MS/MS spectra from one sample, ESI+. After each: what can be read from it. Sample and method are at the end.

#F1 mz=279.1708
80.948,13 | 82.945,4 | 86.097,100 = C5H12N+ (loss of C10H11NO3) | 87.100,5
90.977,2 | 115.076,2 | 120.081,65 = C8H10N+ (loss of C7H13NO3) | 121.085,6
132.102,3 = C6H14NO2+ (loss of C9H9NO) | 149.024,3 = C8H5O3+ (loss of C7H18N2) | 166.087,10 = C9H12NO2+ (loss of C6H11NO) | 204.044,2
233.165,3 | 279.170,5 = precursor
Level 3: C15H22N2O3 | [M+H]+ | H-Leu-Phe-OH or isomer | CC(C)CC(N)C(=O)NC(Cc1ccccc1)C(=O)O. Eluted at 2.6 min.

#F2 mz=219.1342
60.045,72 = C2H6NO+ (loss of C7H13NO3) | 82.065,5 = C5H8N+ (loss of C4H11NO4) | 82.945,13 | 85.065,10 = C5H9O+ (loss of C4H10N2O3)
86.097,46 = C5H12N+ (loss of C4H7NO4) | 90.055,100 = C3H8NO2+ (loss of C6H11NO2) | 90.977,45 | 95.060,22 = C5H7N2+ (loss of C4H12O4)
98.024,6 = C4H4NO2+ (loss of C5H15NO2) | 103.076,9 = C5H11O2+ (loss of C4H8N2O2) | 116.035,9 = C4H6NO3+ (loss of C5H13NO) | 124.076,5 = C7H10NO+ (loss of C2H9NO3)
132.102,60 = C6H14NO2+ (loss of C3H5NO2) | 159.092,5 | 173.129,37 = C8H17N2O2+ (loss of CH2O2) | 175.087,9
176.118,30 | 181.831,5 | 184.097,19 = C9H14NO3+ (loss of H2O + NH3) | 201.124,6 = C9H17N2O3+ (loss of H2O)
202.108,23 = C9H16NO4+ (loss of NH3) | 219.134,11 = precursor
Likely formula C9H18N2O4 ([M+H]+, ion C9H19N2O4+). Eluted at 0.5 min.
Ranked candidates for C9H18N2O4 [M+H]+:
Serylleucine, CC(C)CC(NC(=O)C(N)CO)C(=O)O (0.06)
Ser-Ile, CCC(C)C(NC(=O)C(N)CO)C(=O)O (0.04)
other (0.90)

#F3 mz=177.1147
54.034,9 = C3H4N+ (loss of C6H9N3) | 68.050,18 = C4H6N+ (loss of C5H7N3) | 82.053,29 | 94.053,25 = C5H6N2+•
95.060,53 = C5H7N2+ (loss of C4H6N2) | 96.056,9 = C4H6N3+ (loss of C5H7N) | 97.076,18 = C5H9N2+ (loss of C4H4N2) | 109.076,13 = C6H9N2+ (loss of C3H4N2)
110.072,14 = C5H8N3+ (loss of C4H5N) | 120.056,13 = C6H6N3+ (loss of C3H7N) | 122.072,22 = C6H8N3+ (loss of C3H5N) | 134.072,57 = C7H8N3+ (loss of C2H5N)
135.067,17 = C6H7N4+ (loss of C3H6) | 135.075,13 | 135.079,100 = C7H9N3+• | 136.075,10 = C6H8N4+•
136.083,18 | 136.087,58 = C7H10N3+ (loss of C2H3N) | 137.083,77 = C6H9N4+ (loss of C3H4) | 161.082,25 = C8H9N4+ (loss of CH4)
175.098,12 | 177.115,38 = precursor
Composition C9H13N4+; not identified further. Eluted at 7.9 min.

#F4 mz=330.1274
93.070,3 | 120.081,24 = C8H10N+ | 121.085,2 | 136.076,8 = C8H10NO+ from *c1ncc(C)c(OC)c1C
149.071,52 = C8H9N2O+ from *c1nc2cc(OC)ccc2[nH]1 | 150.075,4 | 150.092,11 = C9H12NO+ from *Cc1ncc(C)c(OC)c1C | 151.100,14 = C9H13NO+•
168.102,39 = C9H14NO2+ (loss of C8H6N2S) | 169.106,4 | 182.064,100 = C9H12NOS+ from *SCc1ncc(C)c(OC)c1C | 183.068,9
184.060,3 | 296.139,3 | 297.147,17 = C17H19N3O2+• | 298.151,3
330.127,90 = precursor
[M+H]+, C17H19N3O2S, COc1ccc2[nH]c(SCc3ncc(C)c(OC)c3C)nc2c1, Ufiprazole [level 2]. Eluted at 3.1 min.

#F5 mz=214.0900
136.076,34 = C8H10NO+ (loss of C2H6OS) | 137.079,3 | 151.099,100 = C9H13NO+• | 152.103,10
214.090,3 = precursor
Likely formula C10H15NO2S ([M+H]+, ion C10H16NO2S+). Likely class: Pyridines and derivatives. Eluted at 0.6 min.
Ranked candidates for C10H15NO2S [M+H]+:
4-methoxy-3,5-dimethyl-2-(methylsulfinylmethyl)pyridine, COc1c(C)cnc(CS(C)=O)c1C (0.15)
other (0.85)

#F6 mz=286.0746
111.032,3 | 111.964,4 | 121.076,4 = C7H9N2+ (loss of C8H4ClNO) | 160.062,5
188.132,4 | 199.029,6 | 207.130,3 | 222.103,17 = C14H12N3+ (loss of CHClO)
250.098,20 = C15H12N3O+ (loss of HCl) | 262.989,4 | 264.874,5 | 269.857,4
286.075,100 = precursor
Likely formula C15H12ClN3O ([M+H]+, ion C15H13ClN3O+). Eluted at 2.3 min.
Ranked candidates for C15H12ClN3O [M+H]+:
7-Aminoclonazepam, Nc1ccc2c(c1)C(c1ccccc1Cl)=NCC(=O)N2 (0.32)
other (0.68)
